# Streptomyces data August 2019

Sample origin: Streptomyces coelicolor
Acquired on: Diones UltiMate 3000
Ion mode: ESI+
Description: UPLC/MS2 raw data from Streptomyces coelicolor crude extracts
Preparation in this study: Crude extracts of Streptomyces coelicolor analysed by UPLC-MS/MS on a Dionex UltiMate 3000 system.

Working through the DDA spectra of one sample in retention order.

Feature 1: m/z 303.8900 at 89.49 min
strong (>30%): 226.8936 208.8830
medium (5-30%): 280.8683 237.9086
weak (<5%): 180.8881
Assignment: No annotation.

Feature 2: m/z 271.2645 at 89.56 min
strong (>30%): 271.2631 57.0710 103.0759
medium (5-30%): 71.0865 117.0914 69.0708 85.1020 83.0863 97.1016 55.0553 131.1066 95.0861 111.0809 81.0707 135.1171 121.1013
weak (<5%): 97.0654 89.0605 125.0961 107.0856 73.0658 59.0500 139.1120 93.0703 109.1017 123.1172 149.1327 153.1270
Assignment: Ion C17H35O2+, likely [M+H]+ of C17H34O2; structure open. Class: Fatty Acyls.
Peak assignments: m/z 271.2631 precursor; m/z 149.1327 C11H17+; m/z 139.1120 C9H15O+; m/z 135.1171 C10H15+; m/z 131.1066 C7H15O2+; m/z 125.0961 C8H13O+; m/z 123.1172 C9H15+; m/z 121.1013 C9H13+; m/z 117.0914 C6H13O2+; m/z 111.0809 C7H11O+; m/z 109.1017 C8H13+; m/z 107.0856 C8H11+; m/z 103.0759 C5H11O2+; m/z 97.1016 C7H13+; m/z 97.0654 C6H9O+; m/z 95.0861 C7H11+; m/z 93.0703 C7H9+; m/z 85.1020 C6H13+; m/z 83.0863 C6H11+; m/z 81.0707 C6H9+; m/z 73.0658 C4H9O+; m/z 71.0865 C5H11+; m/z 69.0708 C5H9+; m/z 59.0500 C3H7O+; m/z 57.0710 C4H9+; m/z 55.0553 C4H7+
Chance of each structure for C17H34O2 [M+H]+: Methyl hexadecanoate, CCCCCCCCCCCCCCCC(=O)OC: 38%; none of these: 62%

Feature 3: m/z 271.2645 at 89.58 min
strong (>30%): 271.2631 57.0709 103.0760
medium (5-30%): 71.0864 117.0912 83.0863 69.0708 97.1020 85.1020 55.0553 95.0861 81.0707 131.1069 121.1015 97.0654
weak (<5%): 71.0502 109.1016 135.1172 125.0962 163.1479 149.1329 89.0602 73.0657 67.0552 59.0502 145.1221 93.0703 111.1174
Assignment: Ion C17H35O2+, likely [M+H]+ of C17H34O2; structure open. Class: Fatty Acyls.
Peak assignments: m/z 271.2631 precursor; m/z 149.1329 C11H17+; m/z 135.1172 C10H15+; m/z 131.1069 C7H15O2+; m/z 125.0962 C8H13O+; m/z 121.1015 C9H13+; m/z 117.0912 C6H13O2+; m/z 109.1016 C8H13+; m/z 103.0760 C5H11O2+; m/z 97.1020 C7H13+; m/z 97.0654 C6H9O+; m/z 95.0861 C7H11+; m/z 93.0703 C7H9+; m/z 85.1020 C6H13+; m/z 83.0863 C6H11+; m/z 81.0707 C6H9+; m/z 73.0657 C4H9O+; m/z 71.0864 C5H11+; m/z 71.0502 C4H7O+; m/z 69.0708 C5H9+; m/z 67.0552 C5H7+; m/z 59.0502 C3H7O+; m/z 57.0709 C4H9+; m/z 55.0553 C4H7+
Chance of each structure for C17H34O2 [M+H]+: Methyl hexadecanoate, CCCCCCCCCCCCCCCC(=O)OC: 38%; none of these: 62%

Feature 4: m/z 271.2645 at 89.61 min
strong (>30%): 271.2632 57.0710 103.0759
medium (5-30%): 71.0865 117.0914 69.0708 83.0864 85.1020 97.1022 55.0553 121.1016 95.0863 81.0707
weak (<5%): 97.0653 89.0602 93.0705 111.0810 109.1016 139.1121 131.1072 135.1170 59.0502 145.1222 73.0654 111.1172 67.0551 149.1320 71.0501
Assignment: Ion C17H35O2+, likely [M+H]+ of C17H34O2; structure open. Class: Fatty Acyls.
Peak assignments: m/z 271.2632 precursor; m/z 145.1222 C8H17O2+; m/z 139.1121 C9H15O+; m/z 135.1170 C10H15+; m/z 131.1072 C7H15O2+; m/z 121.1016 C9H13+; m/z 117.0914 C6H13O2+; m/z 111.1172 C8H15+; m/z 111.0810 C7H11O+; m/z 109.1016 C8H13+; m/z 103.0759 C5H11O2+; m/z 97.1022 C7H13+; m/z 97.0653 C6H9O+; m/z 95.0863 C7H11+; m/z 93.0705 C7H9+; m/z 85.1020 C6H13+; m/z 83.0864 C6H11+; m/z 81.0707 C6H9+; m/z 73.0654 C4H9O+; m/z 71.0865 C5H11+; m/z 71.0501 C4H7O+; m/z 69.0708 C5H9+; m/z 67.0551 C5H7+; m/z 59.0502 C3H7O+; m/z 57.0710 C4H9+; m/z 55.0553 C4H7+
Chance of each structure for C17H34O2 [M+H]+: Methyl hexadecanoate, CCCCCCCCCCCCCCCC(=O)OC: 38%; none of these: 62%

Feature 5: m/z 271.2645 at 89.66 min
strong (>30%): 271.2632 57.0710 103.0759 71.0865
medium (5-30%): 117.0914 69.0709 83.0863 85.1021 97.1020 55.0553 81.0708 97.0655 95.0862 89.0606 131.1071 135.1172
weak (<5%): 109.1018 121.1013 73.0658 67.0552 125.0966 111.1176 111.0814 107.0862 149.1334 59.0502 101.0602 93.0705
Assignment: Ion C17H35O2+, likely [M+H]+ of C17H34O2; structure open. Class: Fatty Acyls.
Peak assignments: m/z 271.2632 precursor; m/z 149.1334 C11H17+; m/z 135.1172 C10H15+; m/z 131.1071 C7H15O2+; m/z 125.0966 C8H13O+; m/z 121.1013 C9H13+; m/z 117.0914 C6H13O2+; m/z 111.1176 C8H15+; m/z 111.0814 C7H11O+; m/z 109.1018 C8H13+; m/z 107.0862 C8H11+; m/z 103.0759 C5H11O2+; m/z 101.0602 C5H9O2+; m/z 97.1020 C7H13+; m/z 97.0655 C6H9O+; m/z 95.0862 C7H11+; m/z 93.0705 C7H9+; m/z 85.1021 C6H13+; m/z 83.0863 C6H11+; m/z 81.0708 C6H9+; m/z 73.0658 C4H9O+; m/z 71.0865 C5H11+; m/z 69.0709 C5H9+; m/z 67.0552 C5H7+; m/z 59.0502 C3H7O+; m/z 57.0710 C4H9+; m/z 55.0553 C4H7+
Chance of each structure for C17H34O2 [M+H]+: Methyl hexadecanoate, CCCCCCCCCCCCCCCC(=O)OC: 38%; none of these: 62%
